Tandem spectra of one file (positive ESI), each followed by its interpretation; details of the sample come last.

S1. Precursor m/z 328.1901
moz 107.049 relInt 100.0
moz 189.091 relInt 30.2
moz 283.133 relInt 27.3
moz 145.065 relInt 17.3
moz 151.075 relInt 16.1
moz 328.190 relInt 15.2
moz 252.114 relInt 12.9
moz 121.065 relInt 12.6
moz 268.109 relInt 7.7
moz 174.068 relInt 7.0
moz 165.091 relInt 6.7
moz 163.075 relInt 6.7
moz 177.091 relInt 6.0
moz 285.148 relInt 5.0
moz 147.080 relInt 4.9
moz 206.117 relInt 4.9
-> Level 3: related to the [M+H]+ ion of Armepavine, COc1cc2c(cc1OC)C(Cc1ccc(O)cc1)N(C)CC2, with +CH2 (+14.0157 Da). Likely C20H25NO3, observed as [M+H]+. Probably one more CH2 (methylated form or homolog); the site is not known. The link is tentative. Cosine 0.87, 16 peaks. It comes off at 239 s.
Peak assignments: m/z 328.190 C20H26NO3+ precursor; m/z 285.148 C18H21O3+ (loss of C2H5N); m/z 283.133 C18H19O3+ (loss of C2H7N); m/z 252.114 C17H16O2+•; m/z 206.117 C12H16NO2+ (loss of C8H10O); m/z 189.091 C12H13O2+ (loss of C8H13NO); m/z 177.091 C11H13O2+ (loss of C9H13NO); m/z 165.091 C10H13O2+ (loss of C10H13NO); m/z 163.075 C10H11O2+ (loss of C10H15NO); m/z 151.075 C9H11O2+ (loss of C11H15NO); m/z 147.080 C10H11O+ (loss of C10H15NO2); m/z 145.065 C10H9O+ (loss of C10H17NO2); m/z 121.065 C8H9O+; m/z 107.049 C7H7O+

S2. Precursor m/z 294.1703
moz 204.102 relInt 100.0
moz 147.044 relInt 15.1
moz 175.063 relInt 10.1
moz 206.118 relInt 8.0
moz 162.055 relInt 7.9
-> The ion is C16H24NO4+. Estimated probability 0.95. It comes off at 222 s.
Peak assignments: m/z 206.118 C12H16NO2+ (loss of C4H8O2); m/z 204.102 C12H14NO2+ (loss of C4H10O2); m/z 175.063 C10H9NO2+•; m/z 162.055 C9H8NO2+ (loss of C7H16O2); m/z 147.044 C9H7O2+ (loss of C7H17NO2)

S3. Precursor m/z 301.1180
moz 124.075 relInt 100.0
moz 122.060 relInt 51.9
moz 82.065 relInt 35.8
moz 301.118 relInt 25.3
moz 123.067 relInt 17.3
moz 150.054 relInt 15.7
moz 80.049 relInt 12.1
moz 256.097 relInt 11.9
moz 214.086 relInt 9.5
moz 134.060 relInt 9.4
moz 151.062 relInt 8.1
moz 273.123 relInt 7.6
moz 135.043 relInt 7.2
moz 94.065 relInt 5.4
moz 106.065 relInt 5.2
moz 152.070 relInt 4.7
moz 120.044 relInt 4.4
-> C16H17N2O4+; most likely C16H16N2O4 as [M+H]+. No structure assigned. Estimated probability 0.90. It comes off at 244 s.
Peak assignments: m/z 301.118 C16H17N2O4+ precursor; m/z 273.123 C15H17N2O3+ (loss of CO); m/z 256.097 C15H14NO3+ (loss of CH3NO); m/z 214.086 C13H12NO2+ (loss of C3H5NO2); m/z 152.070 C8H10NO2+ (loss of C8H7NO2); m/z 150.054 C8H8NO2+ (loss of C8H9NO2); m/z 135.043 C8H7O2+ (loss of C8H10N2O2); m/z 134.060 C8H8NO+ (loss of C8H9NO3); m/z 124.075 C7H10NO+ (loss of C9H7NO3); m/z 123.067 C7H9NO+•; m/z 122.060 C7H8NO+ (loss of C9H9NO3); m/z 120.044 C7H6NO+ (loss of C9H11NO3); m/z 106.065 C7H8N+ (loss of C9H9NO4); m/z 94.065 C6H8N+; m/z 82.065 C5H8N+; m/z 80.049 C5H6N+

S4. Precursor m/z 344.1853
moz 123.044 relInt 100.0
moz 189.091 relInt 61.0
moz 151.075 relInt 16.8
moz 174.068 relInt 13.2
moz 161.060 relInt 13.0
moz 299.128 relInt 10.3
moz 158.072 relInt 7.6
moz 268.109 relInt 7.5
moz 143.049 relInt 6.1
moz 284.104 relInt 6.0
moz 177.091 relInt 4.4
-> The ion is C20H26NO4+. Class: Isoquinolines and derivatives. Estimated probability 1.00. It comes off at 246 s.
Peak assignments: m/z 299.128 C18H19O4+ (loss of C2H7N); m/z 189.091 C12H13O2+ (loss of C8H13NO2); m/z 177.091 C11H13O2+ (loss of C9H13NO2); m/z 174.068 C11H10O2+•; m/z 161.060 C10H9O2+ (loss of C10H17NO2); m/z 151.075 C9H11O2+ (loss of C11H15NO2); m/z 143.049 C10H7O+; m/z 123.044 C7H7O2+

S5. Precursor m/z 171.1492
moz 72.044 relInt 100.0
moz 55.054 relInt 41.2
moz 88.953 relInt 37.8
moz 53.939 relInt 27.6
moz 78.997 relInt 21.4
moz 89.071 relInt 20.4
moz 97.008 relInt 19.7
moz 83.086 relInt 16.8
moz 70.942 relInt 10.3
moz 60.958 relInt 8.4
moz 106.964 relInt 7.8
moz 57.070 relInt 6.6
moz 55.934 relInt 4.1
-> C9H19N2O+; most likely C9H18N2O as [M+H]+. No structure assigned. Estimated probability 0.91. It comes off at 243 s.
Chance of each structure for C9H18N2O [M+H]+: 3-Cyclohexyl-1,1-dimethylurea, CN(C)C(=O)NC1CCCCC1 0.32; something else 0.68
Peak assignments: m/z 89.071 C3H9N2O+ (loss of C6H10); m/z 83.086 C6H11+ (loss of C3H8N2O); m/z 72.044 C3H6NO+ (loss of C6H13N); m/z 57.070 C4H9+ (loss of C5H10N2O); m/z 55.054 C4H7+ (loss of C5H12N2O)

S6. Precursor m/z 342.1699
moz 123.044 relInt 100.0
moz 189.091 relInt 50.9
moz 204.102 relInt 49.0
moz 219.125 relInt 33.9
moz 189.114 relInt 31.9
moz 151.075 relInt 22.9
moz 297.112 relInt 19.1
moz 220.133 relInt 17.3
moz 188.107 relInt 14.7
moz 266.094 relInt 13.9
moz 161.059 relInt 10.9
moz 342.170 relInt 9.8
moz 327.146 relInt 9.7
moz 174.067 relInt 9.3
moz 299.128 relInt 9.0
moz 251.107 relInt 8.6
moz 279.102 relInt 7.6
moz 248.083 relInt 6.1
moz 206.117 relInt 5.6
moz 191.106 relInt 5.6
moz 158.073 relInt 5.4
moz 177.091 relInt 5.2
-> The ion is C20H24NO4+. Estimated probability 0.99. It comes off at 230 s.
Peak assignments: m/z 342.170 C20H24NO4+ precursor; m/z 299.128 C18H19O4+ (loss of C2H5N); m/z 297.112 C18H17O4+ (loss of C2H7N); m/z 279.102 C18H15O3+ (loss of C2H9NO); m/z 266.094 C17H14O3+•; m/z 251.107 C17H15O2+ (loss of C3H9NO2); m/z 220.133 C13H18NO2+ (loss of C7H6O2); m/z 219.125 C13H17NO2+•; m/z 206.117 C12H16NO2+ (loss of C8H8O2); m/z 204.102 C12H14NO2+ (loss of C8H10O2); m/z 191.106 C12H15O2+ (loss of C8H9NO2); m/z 189.114 C12H15NO+•; m/z 189.091 C12H13O2+ (loss of C8H11NO2); m/z 188.107 C12H14NO+ (loss of C8H10O3); m/z 177.091 C11H13O2+ (loss of C9H11NO2); m/z 161.059 C10H9O2+ (loss of C10H15NO2); m/z 151.075 C9H11O2+ (loss of C11H13NO2); m/z 123.044 C7H7O2+

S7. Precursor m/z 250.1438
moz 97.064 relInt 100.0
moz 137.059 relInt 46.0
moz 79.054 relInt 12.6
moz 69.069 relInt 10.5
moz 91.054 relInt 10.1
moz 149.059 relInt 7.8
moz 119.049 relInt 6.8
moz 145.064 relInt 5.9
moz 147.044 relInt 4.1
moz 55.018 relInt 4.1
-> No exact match. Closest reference: a known compound, CCCC=CC(=O)NCCc1ccc(O)cc1 ([M+H]+ 234.1489), shifted by +15.9949 (+O). Formula C14H19NO3, [M+H]+. The link is tentative. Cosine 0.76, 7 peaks. It comes off at 245 s.
Peak assignments: m/z 137.059 C8H9O2+ (loss of C6H11NO); m/z 119.049 C8H7O+ (loss of C6H13NO2); m/z 97.064 C6H9O+ (loss of C8H11NO2); m/z 91.054 C7H7+ (loss of C7H13NO3); m/z 69.069 C5H9+ (loss of C9H11NO3); m/z 55.018 C3H3O+ (loss of C11H17NO2)

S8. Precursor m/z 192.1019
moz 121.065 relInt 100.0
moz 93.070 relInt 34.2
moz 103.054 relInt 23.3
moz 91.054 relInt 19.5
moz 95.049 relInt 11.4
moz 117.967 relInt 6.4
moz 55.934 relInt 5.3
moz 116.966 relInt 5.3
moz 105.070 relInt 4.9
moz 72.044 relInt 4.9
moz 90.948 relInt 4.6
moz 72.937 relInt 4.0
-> The ion is C11H14NO2+. Estimated probability 0.99. It comes off at 235 s.
Peak assignments: m/z 121.065 C8H9O+ (loss of C3H5NO); m/z 105.070 C8H9+ (loss of C3H5NO2); m/z 103.054 C8H7+ (loss of C3H7NO2); m/z 95.049 C6H7O+ (loss of C5H7NO); m/z 93.070 C7H9+ (loss of C4H5NO2); m/z 91.054 C7H7+ (loss of C4H7NO2); m/z 72.044 C3H6NO+ (loss of C8H8O)

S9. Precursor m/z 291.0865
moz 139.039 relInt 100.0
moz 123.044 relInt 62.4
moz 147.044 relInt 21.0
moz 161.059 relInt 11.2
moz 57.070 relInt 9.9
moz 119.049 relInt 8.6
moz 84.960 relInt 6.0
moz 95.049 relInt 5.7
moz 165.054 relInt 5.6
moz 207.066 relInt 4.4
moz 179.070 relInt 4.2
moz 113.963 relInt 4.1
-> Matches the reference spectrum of epicatechin. Formula C15H14O6, ion [M+H]+, structure Oc1cc(O)c2c(c1)OC(c1ccc(O)c(O)c1)C(O)C2. The spectrum does not separate it from 3`,4,4`,5,7-Pentahydroxyflavan (Oc1cc(O)c2c(c1)OC(c1ccc(O)c(O)c1)CC2O). Class: Phenylpropanoids and polyketides > Flavonoids. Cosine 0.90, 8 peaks. It comes off at 228 s.
Peak assignments: m/z 179.070 C10H11O3+ (loss of C5H4O3); m/z 165.054 C9H9O3+ (loss of C6H6O3); m/z 161.059 C10H9O2+ (loss of C5H6O4); m/z 147.044 C9H7O2+ (loss of C6H8O4); m/z 139.039 C7H7O3+ (loss of C8H8O3); m/z 123.044 C7H7O2+ (loss of C8H8O4); m/z 119.049 C8H7O+ (loss of C7H8O5)

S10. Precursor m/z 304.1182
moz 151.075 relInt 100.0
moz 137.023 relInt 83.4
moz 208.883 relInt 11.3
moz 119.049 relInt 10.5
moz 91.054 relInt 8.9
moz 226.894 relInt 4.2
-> The ion is C16H18NO5+. Estimated probability 0.96. It comes off at 234 s.
Peak assignments: m/z 151.075 C9H11O2+ (loss of C7H7NO3); m/z 137.023 C7H5O3+ (loss of C9H13NO2); m/z 119.049 C8H7O+ (loss of C8H11NO4); m/z 91.054 C7H7+

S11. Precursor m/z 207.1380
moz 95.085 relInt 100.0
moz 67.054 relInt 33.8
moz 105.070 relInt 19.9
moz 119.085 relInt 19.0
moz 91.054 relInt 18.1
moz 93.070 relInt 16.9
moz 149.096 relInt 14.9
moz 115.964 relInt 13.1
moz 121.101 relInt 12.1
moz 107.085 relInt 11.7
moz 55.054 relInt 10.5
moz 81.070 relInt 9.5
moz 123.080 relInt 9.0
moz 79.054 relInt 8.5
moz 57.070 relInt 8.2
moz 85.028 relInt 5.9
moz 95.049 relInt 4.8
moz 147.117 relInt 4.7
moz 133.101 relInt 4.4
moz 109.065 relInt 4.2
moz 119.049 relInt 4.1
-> The ion is C13H19O2+. Estimated probability 1.00. It comes off at 238 s.
Peak assignments: m/z 149.096 C10H13O+ (loss of C3H6O); m/z 147.117 C11H15+ (loss of C2H4O2); m/z 133.101 C10H13+ (loss of C3H6O2); m/z 123.080 C8H11O+ (loss of C5H8O); m/z 121.101 C9H13+ (loss of C4H6O2); m/z 119.085 C9H11+ (loss of C4H8O2); m/z 119.049 C8H7O+ (loss of C5H12O); m/z 109.065 C7H9O+ (loss of C6H10O); m/z 107.085 C8H11+ (loss of C5H8O2); m/z 105.070 C8H9+ (loss of C5H10O2); m/z 95.085 C7H11+ (loss of C6H8O2); m/z 95.049 C6H7O+ (loss of C7H12O); m/z 93.070 C7H9+ (loss of C6H10O2); m/z 91.054 C7H7+ (loss of C6H12O2); m/z 85.028 C4H5O2+ (loss of C9H14); m/z 81.070 C6H9+ (loss of C7H10O2); m/z 79.054 C6H7+ (loss of C7H12O2); m/z 67.054 C5H7+ (loss of C8H12O2); m/z 57.070 C4H9+ (loss of C9H10O2); m/z 55.054 C4H7+ (loss of C9H12O2)

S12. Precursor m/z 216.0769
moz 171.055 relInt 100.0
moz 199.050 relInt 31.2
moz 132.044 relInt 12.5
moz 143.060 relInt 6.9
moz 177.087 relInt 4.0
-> C11H10N3O2+; most likely C11H9N3O2 as [M+H]+. No structure assigned. Estimated probability 0.77. It comes off at 247 s.
Peak assignments: m/z 199.050 C11H7N2O2+ (loss of NH3); m/z 171.055 C10H7N2O+ (loss of CH3NO); m/z 143.060 C9H7N2+ (loss of C2H3NO2); m/z 132.044 C8H6NO+ (loss of C3H4N2O)

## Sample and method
Organism: Piper fimbriulatum
Sample metadata: method: Orbitrap ID-X, LC-MS/MS
Study: MZmine-GNPS FBMN-IIMN Workshop Prague 2021 Raw and Processeed Data
